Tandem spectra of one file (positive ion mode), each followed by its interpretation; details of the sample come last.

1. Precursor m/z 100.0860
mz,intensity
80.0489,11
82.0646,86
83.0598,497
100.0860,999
C4H10N3+; most likely C4H9N3 as [M+H]+. No structure assigned. (p = 0.92). Eluted at 0.3 min.
Peaks: 100.0860: C4H10N3+ (precursor); 83.0598: C4H7N2+

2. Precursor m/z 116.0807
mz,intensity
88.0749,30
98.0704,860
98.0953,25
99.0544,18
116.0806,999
C4H10N3O+; most likely C4H9N3O as [M+H]+. No structure assigned. (p = 0.96). Eluted at 0.3 min.
Peaks: 116.0806: C4H10N3O+ (precursor); 98.0704: C4H8N3+

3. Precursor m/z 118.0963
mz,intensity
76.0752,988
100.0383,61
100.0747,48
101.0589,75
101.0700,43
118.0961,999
C4H12N3O+; most likely C4H11N3O as [M+H]+. No structure assigned. (p = 0.98). Eluted at 0.3 min.
Chance of each structure for C4H11N3O [M+H]+: 13% 2-(3-hydroxypropyl)guanidine, N=C(N)NCCCO; 12% 1-(2-hydroxyethyl)-1-methylguanidine, CN(CCO)C(=N)N; 75% other
Peaks: 118.0961: C4H12N3O+ (precursor); 101.0700: C4H9N2O+; 76.0752: C3H10NO+

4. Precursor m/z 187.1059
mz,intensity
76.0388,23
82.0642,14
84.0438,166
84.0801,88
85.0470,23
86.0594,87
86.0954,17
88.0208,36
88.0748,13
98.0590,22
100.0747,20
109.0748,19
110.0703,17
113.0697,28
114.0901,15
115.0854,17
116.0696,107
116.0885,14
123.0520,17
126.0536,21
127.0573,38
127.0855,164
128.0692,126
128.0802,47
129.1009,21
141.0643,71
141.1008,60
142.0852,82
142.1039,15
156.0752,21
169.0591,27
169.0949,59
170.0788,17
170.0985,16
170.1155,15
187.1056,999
C8H15N2O3+; most likely C8H14N2O3 as [M+H]+. No structure assigned. (p = 0.75). Eluted at 0.3 min.
Peaks: 187.1056: C8H15N2O3+ (precursor); 170.0788: C8H12NO3+; 169.0949: C8H13N2O2+; 142.0852: C7H12NO2+; 141.1008: C7H13N2O+; 141.0643: C6H9N2O2+; 129.1009: C6H13N2O+; 128.0692: C6H10NO2+; 127.0855: C6H11N2O+; 126.0536: C6H8NO2+; 116.0696: C5H10NO2+; 115.0854: C5H11N2O+; 114.0901: C6H12NO+; 113.0697: C5H9N2O+; 109.0748: C6H9N2+; 100.0747: C5H10NO+; 98.0590: C5H8NO+; 88.0748: C4H10NO+; 86.0954: C5H12N+; 86.0594: C4H8NO+; 84.0801: C5H10N+; 84.0438: C4H6NO+; 82.0642: C5H8N+; 76.0388: C2H6NO2+

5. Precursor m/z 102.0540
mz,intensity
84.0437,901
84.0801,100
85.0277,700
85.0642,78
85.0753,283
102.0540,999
C4H8NO2+; most likely C4H7NO2 as [M+H]+. No structure assigned. (p = 0.92). Eluted at 0.4 min.
Chance of each structure: 7% 4-aminobut-2-enoic acid, NCC=CC(=O)O as [M+H]+; 6% .gamma.-Amino-.beta.-hydroxybutyric acid, NCC(O)CC(=O)O as [M+H-H2O]+; 4% 2-aminocyclopropane-1-carboxylic acid, NC1CC1C(=O)O as [M+H]+; 83% other
Peaks: 102.0540: C4H8NO2+ (precursor); 85.0277: C4H5O2+; 84.0437: C4H6NO+

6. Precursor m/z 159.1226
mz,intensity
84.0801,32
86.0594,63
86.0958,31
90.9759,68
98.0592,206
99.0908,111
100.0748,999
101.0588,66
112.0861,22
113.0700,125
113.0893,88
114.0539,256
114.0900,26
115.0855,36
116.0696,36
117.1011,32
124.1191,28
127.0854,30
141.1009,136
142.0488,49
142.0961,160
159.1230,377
C6H15N4O+; most likely C6H14N4O as [M+H]+. No structure assigned. (p = 0.94). Eluted at 0.4 min.
Peaks: 159.1230: C6H15N4O+ (precursor); 142.0961: C6H12N3O+; 113.0700: C5H9N2O+; 100.0748: C5H10NO+; 99.0908: C5H11N2+; 98.0592: C5H8NO+; 86.0594: C4H8NO+

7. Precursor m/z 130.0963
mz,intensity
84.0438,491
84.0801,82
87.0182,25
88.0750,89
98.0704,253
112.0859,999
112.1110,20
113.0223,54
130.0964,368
Composition C5H12N3O+; not identified further. (p = 1.00). Eluted at 0.4 min.
Peaks: 130.0964: C5H12N3O+ (precursor); 112.0859: C5H10N3+; 98.0704: C4H8N3+; 88.0750: C4H10NO+; 84.0438: C4H6NO+

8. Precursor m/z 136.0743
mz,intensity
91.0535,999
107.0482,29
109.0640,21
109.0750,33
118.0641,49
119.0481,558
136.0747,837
Composition C8H10NO+; not identified further. Possibly formed in the source. (p = 1.00). Eluted at 0.4 min.
Peaks: 136.0747: C8H10NO+ (precursor); 119.0481: C8H7O+; 118.0641: C8H8N+; 91.0535: C7H7+

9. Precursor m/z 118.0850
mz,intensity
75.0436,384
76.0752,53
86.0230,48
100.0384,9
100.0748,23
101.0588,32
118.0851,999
Composition C5H12NO2+; not identified further. (p = 1.00). Eluted at 0.4 min.
Peaks: 118.0851: C5H12NO2+ (precursor); 101.0588: C5H9O2+; 100.0748: C5H10NO+; 76.0752: C3H10NO+; 75.0436: C3H7O2+

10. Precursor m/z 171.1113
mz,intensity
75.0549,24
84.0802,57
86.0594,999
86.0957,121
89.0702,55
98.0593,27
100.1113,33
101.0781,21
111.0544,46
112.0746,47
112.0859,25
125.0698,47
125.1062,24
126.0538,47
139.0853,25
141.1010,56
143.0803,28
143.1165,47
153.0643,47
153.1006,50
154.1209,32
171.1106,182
Composition C8H15N2O2+; not identified further. (p = 0.98). Eluted at 0.4 min.
Peaks: 171.1106: C8H15N2O2+ (precursor); 153.1006: C8H13N2O+; 143.1165: C7H15N2O+; 141.1010: C7H13N2O+; 126.0538: C6H8NO2+; 125.0698: C6H9N2O+; 112.0746: C6H10NO+; 111.0544: C5H7N2O+; 89.0702: C3H9N2O+; 86.0957: C5H12N+; 86.0594: C4H8NO+; 84.0802: C5H10N+

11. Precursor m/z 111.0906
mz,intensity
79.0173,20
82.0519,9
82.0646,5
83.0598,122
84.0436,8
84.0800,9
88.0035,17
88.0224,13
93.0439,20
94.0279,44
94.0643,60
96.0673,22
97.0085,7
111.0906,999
Composition C6H11N2+; not identified further. (p = 1.00). Eluted at 0.4 min.
Peaks: 111.0906: C6H11N2+ (precursor); 94.0643: C6H8N+; 84.0800: C5H10N+; 83.0598: C4H7N2+; 82.0646: C5H8N+

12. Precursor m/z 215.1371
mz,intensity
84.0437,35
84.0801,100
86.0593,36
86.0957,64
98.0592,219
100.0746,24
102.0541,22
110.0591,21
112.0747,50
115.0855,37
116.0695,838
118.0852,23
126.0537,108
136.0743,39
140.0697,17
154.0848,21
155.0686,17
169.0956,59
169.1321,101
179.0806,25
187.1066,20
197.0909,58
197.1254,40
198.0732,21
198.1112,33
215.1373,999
C10H19N2O3+; most likely C10H18N2O3 as [M+H]+. No structure assigned. (p = 0.97). Eluted at 0.5 min.
Peaks: 215.1373: C10H19N2O3+ (precursor); 169.1321: C9H17N2O+; 169.0956: C8H13N2O2+; 136.0743: C8H10NO+; 126.0537: C6H8NO2+; 116.0695: C5H10NO2+; 115.0855: C5H11N2O+; 112.0747: C6H10NO+; 98.0592: C5H8NO+; 86.0957: C5H12N+; 86.0593: C4H8NO+; 84.0801: C5H10N+; 84.0437: C4H6NO+

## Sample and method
Sample origin: Homo sapiens
MS platform: Q Exactive
Preparation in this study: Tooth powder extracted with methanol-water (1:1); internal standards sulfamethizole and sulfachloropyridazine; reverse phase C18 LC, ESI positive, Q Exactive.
Sample metadata: method: C18 reverse phase, ESI positive, Q Exactive; extract: methanol-water (1:1); clinical group: no disease reported; material: tooth powder
Dataset: phase2 1000 teeth
